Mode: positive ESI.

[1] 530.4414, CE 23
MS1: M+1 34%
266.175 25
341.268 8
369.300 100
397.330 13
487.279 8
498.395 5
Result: Composition C30H60NO6+; not identified further. Eluted at 315 s.
Peaks:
- 266.175 C15H24NO3+
- 341.268 C20H37O4+
- 369.300 C22H41O4+
- 397.330 C24H45O4+

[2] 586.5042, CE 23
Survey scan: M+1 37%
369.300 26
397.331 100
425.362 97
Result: Ion C34H68NO6+, likely [M+NH4]+ of C34H64O6; structure open. Eluted at 316 s.
Peaks:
- 369.300 C22H41O4+
- 397.331 C24H45O4+
- 425.362 C26H49O4+

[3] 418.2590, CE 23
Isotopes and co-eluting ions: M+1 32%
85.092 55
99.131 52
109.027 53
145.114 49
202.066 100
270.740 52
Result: No confident match or formula. Eluted at 317 s.

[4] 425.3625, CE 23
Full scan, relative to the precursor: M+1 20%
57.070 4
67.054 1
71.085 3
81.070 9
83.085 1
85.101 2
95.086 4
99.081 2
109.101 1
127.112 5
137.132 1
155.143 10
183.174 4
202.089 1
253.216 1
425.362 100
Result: Composition C26H49O4+; not identified further. May be an in-source fragment. Eluted at 317 s.
Peaks:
- 57.070 C4H9+
- 67.054 C5H7+
- 71.085 C5H11+
- 81.070 C6H9+
- 83.085 C6H11+
- 85.101 C6H13+
- 95.086 C7H11+
- 99.081 C6H11O+
- 109.101 C8H13+
- 127.112 C8H15O+
- 137.132 C10H17+
- 155.143 C10H19O+
- 183.174 C12H23O+
- 253.216 C16H29O2+
- 425.362 precursor

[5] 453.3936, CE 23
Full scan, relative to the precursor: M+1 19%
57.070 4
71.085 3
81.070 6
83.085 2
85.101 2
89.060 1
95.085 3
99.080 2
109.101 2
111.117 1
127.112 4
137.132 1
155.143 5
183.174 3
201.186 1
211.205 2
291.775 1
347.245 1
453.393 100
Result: Composition C28H53O4+; not identified further. Eluted at 319 s.
Peaks:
- 57.070 C4H9+
- 71.085 C5H11+
- 81.070 C6H9+
- 83.085 C6H11+
- 85.101 C6H13+
- 95.085 C7H11+
- 99.080 C6H11O+
- 109.101 C8H13+
- 111.117 C8H15+
- 127.112 C8H15O+
- 137.132 C10H17+
- 155.143 C10H19O+
- 183.174 C12H23O+
- 211.205 C14H27O+
- 453.393 precursor

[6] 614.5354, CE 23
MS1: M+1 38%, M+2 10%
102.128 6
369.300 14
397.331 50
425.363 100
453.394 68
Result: Composition C36H72NO6+; not identified further. Eluted at 319 s.
Peaks:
- 369.300 C22H41O4+
- 397.331 C24H45O4+
- 425.363 C26H49O4+
- 453.394 C28H53O4+

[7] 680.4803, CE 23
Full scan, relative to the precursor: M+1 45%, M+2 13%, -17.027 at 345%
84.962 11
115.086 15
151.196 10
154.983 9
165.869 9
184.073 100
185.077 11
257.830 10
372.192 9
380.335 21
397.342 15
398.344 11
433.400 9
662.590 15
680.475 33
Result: Unknown. Eluted at 319 s.

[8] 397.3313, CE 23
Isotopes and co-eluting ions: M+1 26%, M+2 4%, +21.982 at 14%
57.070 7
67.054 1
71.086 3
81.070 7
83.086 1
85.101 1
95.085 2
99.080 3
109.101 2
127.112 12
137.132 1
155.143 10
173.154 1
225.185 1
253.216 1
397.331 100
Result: Composition C24H45O4+; not identified further. May be an in-source fragment. Eluted at 321 s.
Peaks:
- 57.070 C4H9+
- 67.054 C5H7+
- 71.086 C5H11+
- 81.070 C6H9+
- 83.086 C6H11+
- 85.101 C6H13+
- 95.085 C7H11+
- 99.080 C6H11O+
- 109.101 C8H13+
- 127.112 C8H15O+
- 137.132 C10H17+
- 155.143 C10H19O+
- 173.154 C10H21O2+
- 225.185 C14H25O2+
- 253.216 C16H29O2+
- 397.331 precursor

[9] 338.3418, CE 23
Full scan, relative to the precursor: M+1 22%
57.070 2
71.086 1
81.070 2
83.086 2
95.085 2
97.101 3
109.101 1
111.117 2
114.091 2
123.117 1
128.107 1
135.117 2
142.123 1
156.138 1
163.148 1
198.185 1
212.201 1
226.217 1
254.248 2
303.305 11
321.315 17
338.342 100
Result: Composition C22H44NO+; not identified further. Likely class: Fatty Acyls. Eluted at 321 s.
Peaks:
- 57.070 C4H9+
- 71.086 C5H11+
- 81.070 C6H9+
- 83.086 C6H11+
- 95.085 C7H11+
- 97.101 C7H13+
- 109.101 C8H13+
- 111.117 C8H15+
- 114.091 C6H12NO+
- 123.117 C9H15+
- 128.107 C7H14NO+
- 135.117 C10H15+
- 142.123 C8H16NO+
- 156.138 C9H18NO+
- 163.148 C12H19+
- 198.185 C12H24NO+
- 212.201 C13H26NO+
- 226.217 C14H28NO+
- 254.248 C16H32NO+ (loss of C6H12)
- 303.305 C22H39+ (loss of H2O + NH3)
- 321.315 C22H41O+ (loss of NH3)
- 338.342 precursor

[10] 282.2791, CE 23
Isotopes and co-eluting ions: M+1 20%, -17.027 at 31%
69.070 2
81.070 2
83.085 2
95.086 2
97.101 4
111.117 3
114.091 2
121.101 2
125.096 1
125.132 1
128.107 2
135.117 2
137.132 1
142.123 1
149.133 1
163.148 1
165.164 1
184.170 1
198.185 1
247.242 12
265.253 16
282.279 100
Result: Composition C18H36NO+; not identified further. Likely class: Fatty Acyls. Eluted at 321 s.
Peaks:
- 69.070 C5H9+
- 81.070 C6H9+
- 83.085 C6H11+
- 95.086 C7H11+
- 97.101 C7H13+
- 111.117 C8H15+
- 114.091 C6H12NO+
- 121.101 C9H13+
- 125.096 C8H13O+
- 125.132 C9H17+
- 128.107 C7H14NO+
- 135.117 C10H15+
- 137.132 C10H17+
- 142.123 C8H16NO+
- 149.133 C11H17+
- 165.164 C12H21+
- 184.170 C11H22NO+ (loss of C7H14)
- 198.185 C12H24NO+ (loss of C6H12)
- 247.242 C18H31+ (loss of H2O + NH3)
- 265.253 C18H33O+ (loss of NH3)
- 282.279 precursor

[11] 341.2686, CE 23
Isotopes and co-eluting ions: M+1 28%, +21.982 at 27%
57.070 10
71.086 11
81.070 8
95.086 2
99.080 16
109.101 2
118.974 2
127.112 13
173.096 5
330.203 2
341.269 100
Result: Composition C20H37O4+; not identified further. Eluted at 321 s.
Peaks:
- 57.070 C4H9+
- 71.086 C5H11+
- 81.070 C6H9+
- 95.086 C7H11+
- 99.080 C6H11O+
- 109.101 C8H13+
- 127.112 C8H15O+
- 173.096 C12H13O+
- 341.269 precursor

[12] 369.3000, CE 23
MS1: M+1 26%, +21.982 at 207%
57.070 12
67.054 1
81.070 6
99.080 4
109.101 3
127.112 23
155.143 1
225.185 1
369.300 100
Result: Composition C22H41O4+; not identified further. Likely class: Fatty Acyls. May be an in-source fragment. Eluted at 322 s.
Peaks:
- 57.070 C4H9+
- 67.054 C5H7+
- 81.070 C6H9+
- 99.080 C6H11O+
- 109.101 C8H13+
- 127.112 C8H15O+
- 155.143 C10H19O+
- 225.185 C14H25O2+
- 369.300 precursor

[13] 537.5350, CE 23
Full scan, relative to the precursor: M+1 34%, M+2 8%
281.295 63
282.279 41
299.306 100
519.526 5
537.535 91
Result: Ion C34H69N2O2+, likely [M+H]+ of C34H68N2O2; structure open. Likely class: Fatty Acyls. Eluted at 324 s.
Candidates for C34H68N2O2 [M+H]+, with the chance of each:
- N-[2-(hexadecanoylamino)ethyl]hexadecanamide, CCCCCCCCCCCCCCCC(=O)NCCNC(=O)CCCCCCCCCCCCCCC: 38%
- none of these: 62%
Peaks:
- 281.295 C18H37N2+
- 282.279 C18H36NO+
- 299.306 C18H39N2O+
- 519.526 C34H67N2O+ (loss of H2O)
- 537.535 precursor

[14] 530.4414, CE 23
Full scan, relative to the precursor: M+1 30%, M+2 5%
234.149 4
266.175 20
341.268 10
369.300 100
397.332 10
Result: Composition C30H60NO6+; not identified further. Eluted at 326 s.
Peaks:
- 234.149 C14H20NO2+
- 266.175 C15H24NO3+
- 341.268 C20H37O4+
- 369.300 C22H41O4+

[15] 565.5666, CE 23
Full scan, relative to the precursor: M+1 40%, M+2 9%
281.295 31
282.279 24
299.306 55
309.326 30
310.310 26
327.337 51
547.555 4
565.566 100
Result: Composition C36H73N2O2+; not identified further. Eluted at 326 s.
Peaks:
- 281.295 C18H37N2+
- 282.279 C18H36NO+
- 299.306 C18H39N2O+
- 309.326 C20H41N2+
- 310.310 C20H40NO+
- 327.337 C20H43N2O+
- 547.555 C36H71N2O+ (loss of H2O)
- 565.566 precursor

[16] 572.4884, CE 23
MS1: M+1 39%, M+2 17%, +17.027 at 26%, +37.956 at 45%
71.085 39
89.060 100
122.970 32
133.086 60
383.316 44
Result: Level 3: TG 30:0 | C33H62O6 | [M+NH4]+. Eluted at 326 s.
Peaks:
- 71.085 C5H11+
- 383.316 C23H43O4+

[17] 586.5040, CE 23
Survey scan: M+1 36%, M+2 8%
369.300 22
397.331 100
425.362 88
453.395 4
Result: Ion C34H68NO6+, likely [M+NH4]+ of C34H64O6; structure open. Likely class: Glycerolipids. Eluted at 327 s.
Peaks:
- 369.300 C22H41O4+
- 397.331 C24H45O4+
- 425.362 C26H49O4+
- 453.395 C28H53O4+

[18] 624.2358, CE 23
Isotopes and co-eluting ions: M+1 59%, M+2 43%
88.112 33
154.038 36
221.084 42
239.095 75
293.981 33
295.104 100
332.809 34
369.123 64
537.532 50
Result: Not annotated. Eluted at 328 s.

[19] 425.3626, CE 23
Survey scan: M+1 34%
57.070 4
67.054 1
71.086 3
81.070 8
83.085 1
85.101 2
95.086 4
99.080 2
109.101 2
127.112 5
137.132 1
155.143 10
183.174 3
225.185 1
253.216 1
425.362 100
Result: Composition C26H49O4+; not identified further. May be an in-source fragment. Eluted at 328 s.
Peaks:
- 57.070 C4H9+
- 67.054 C5H7+
- 71.086 C5H11+
- 81.070 C6H9+
- 83.085 C6H11+
- 85.101 C6H13+
- 95.086 C7H11+
- 99.080 C6H11O+
- 109.101 C8H13+
- 127.112 C8H15O+
- 137.132 C10H17+
- 155.143 C10H19O+
- 183.174 C12H23O+
- 225.185 C14H25O2+
- 253.216 C16H29O2+
- 425.362 precursor

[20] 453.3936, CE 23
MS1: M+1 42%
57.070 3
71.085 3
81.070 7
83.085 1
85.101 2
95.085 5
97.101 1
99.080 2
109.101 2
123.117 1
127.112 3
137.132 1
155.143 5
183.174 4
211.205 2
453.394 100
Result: Composition C28H53O4+; not identified further. Eluted at 329 s.
Peaks:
- 57.070 C4H9+
- 71.085 C5H11+
- 81.070 C6H9+
- 83.085 C6H11+
- 85.101 C6H13+
- 95.085 C7H11+
- 97.101 C7H13+
- 99.080 C6H11O+
- 109.101 C8H13+
- 123.117 C9H15+
- 127.112 C8H15O+
- 137.132 C10H17+
- 155.143 C10H19O+
- 183.174 C12H23O+
- 211.205 C14H27O+
- 453.394 precursor

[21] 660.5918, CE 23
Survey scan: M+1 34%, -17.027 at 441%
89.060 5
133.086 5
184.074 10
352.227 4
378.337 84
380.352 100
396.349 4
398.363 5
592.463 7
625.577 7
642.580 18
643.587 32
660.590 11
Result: Ion C42H78NO4+, likely [M+H]+ of C42H77NO4; structure open. Likely class: Fatty Acyls. Eluted at 330 s.
Candidates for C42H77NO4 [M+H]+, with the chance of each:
- CCCCCC=CCC=CCCCCCCCC(=O)OCC(CCN(C)C)OC(=O)CCCCCCCC=CCCCCCCCC (in silico): 17%
- none of these: 83%
Peaks:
- 184.074 C9H12O4+•
- 378.337 C24H44NO2+
- 380.352 C24H46NO2+
- 398.363 C24H48NO3+
- 642.580 C42H76NO3+ (loss of H2O)
- 660.590 precursor

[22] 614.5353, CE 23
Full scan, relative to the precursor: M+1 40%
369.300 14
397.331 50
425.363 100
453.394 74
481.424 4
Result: Ion C36H72NO6+, likely [M+NH4]+ of C36H68O6; structure open. Likely class: Glycerolipids. Eluted at 330 s.
Peaks:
- 369.300 C22H41O4+
- 397.331 C24H45O4+
- 425.363 C26H49O4+
- 453.394 C28H53O4+
- 481.424 C30H57O4+

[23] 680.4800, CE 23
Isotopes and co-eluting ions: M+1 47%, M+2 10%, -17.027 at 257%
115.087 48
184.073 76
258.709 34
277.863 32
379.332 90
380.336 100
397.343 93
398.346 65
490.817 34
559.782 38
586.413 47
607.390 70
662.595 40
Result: No annotation. Eluted at 330 s.

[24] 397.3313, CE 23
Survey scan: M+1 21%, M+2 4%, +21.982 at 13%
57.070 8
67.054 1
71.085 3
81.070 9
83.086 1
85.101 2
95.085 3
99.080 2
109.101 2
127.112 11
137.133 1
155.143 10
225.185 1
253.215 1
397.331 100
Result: Composition C24H45O4+; not identified further. Likely class: Fatty Acyls. May be an in-source fragment. Eluted at 331 s.
Peaks:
- 57.070 C4H9+
- 67.054 C5H7+
- 71.085 C5H11+
- 81.070 C6H9+
- 83.086 C6H11+
- 85.101 C6H13+
- 95.085 C7H11+
- 99.080 C6H11O+
- 109.101 C8H13+
- 127.112 C8H15O+
- 137.133 C10H17+
- 155.143 C10H19O+
- 225.185 C14H25O2+
- 253.215 C16H29O2+
- 397.331 precursor

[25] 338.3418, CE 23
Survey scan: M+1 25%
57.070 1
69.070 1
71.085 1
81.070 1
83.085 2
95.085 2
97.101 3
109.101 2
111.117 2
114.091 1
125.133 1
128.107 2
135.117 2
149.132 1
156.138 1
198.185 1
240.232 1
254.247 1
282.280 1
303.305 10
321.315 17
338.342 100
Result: Composition C22H44NO+; not identified further. Likely class: Fatty Acyls. Eluted at 331 s.
Peaks:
- 57.070 C4H9+
- 69.070 C5H9+
- 71.085 C5H11+
- 81.070 C6H9+
- 83.085 C6H11+
- 95.085 C7H11+
- 97.101 C7H13+
- 109.101 C8H13+
- 111.117 C8H15+
- 114.091 C6H12NO+
- 125.133 C9H17+
- 128.107 C7H14NO+
- 135.117 C10H15+
- 149.132 C11H17+
- 156.138 C9H18NO+
- 198.185 C12H24NO+
- 240.232 C15H30NO+ (loss of C7H14)
- 254.247 C16H32NO+ (loss of C6H12)
- 282.280 C18H36NO+ (loss of C4H8)
- 303.305 C22H39+ (loss of H2O + NH3)
- 321.315 C22H41O+ (loss of NH3)
- 338.342 precursor

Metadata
Sample origin: Homo sapiens
Acquired on: Thermo Orbitrap Exploris 240
Sample metadata: strain: HFF-hTERT fibroblasts; material: cultured fibroblast cells; treatment: HCMV infection (TB40/E-GFP); time: 72 hours post infection; chromatography: Reversed phase; Phenomenex Kinetex C18 (100 x 2.1mm,2.6um)
Data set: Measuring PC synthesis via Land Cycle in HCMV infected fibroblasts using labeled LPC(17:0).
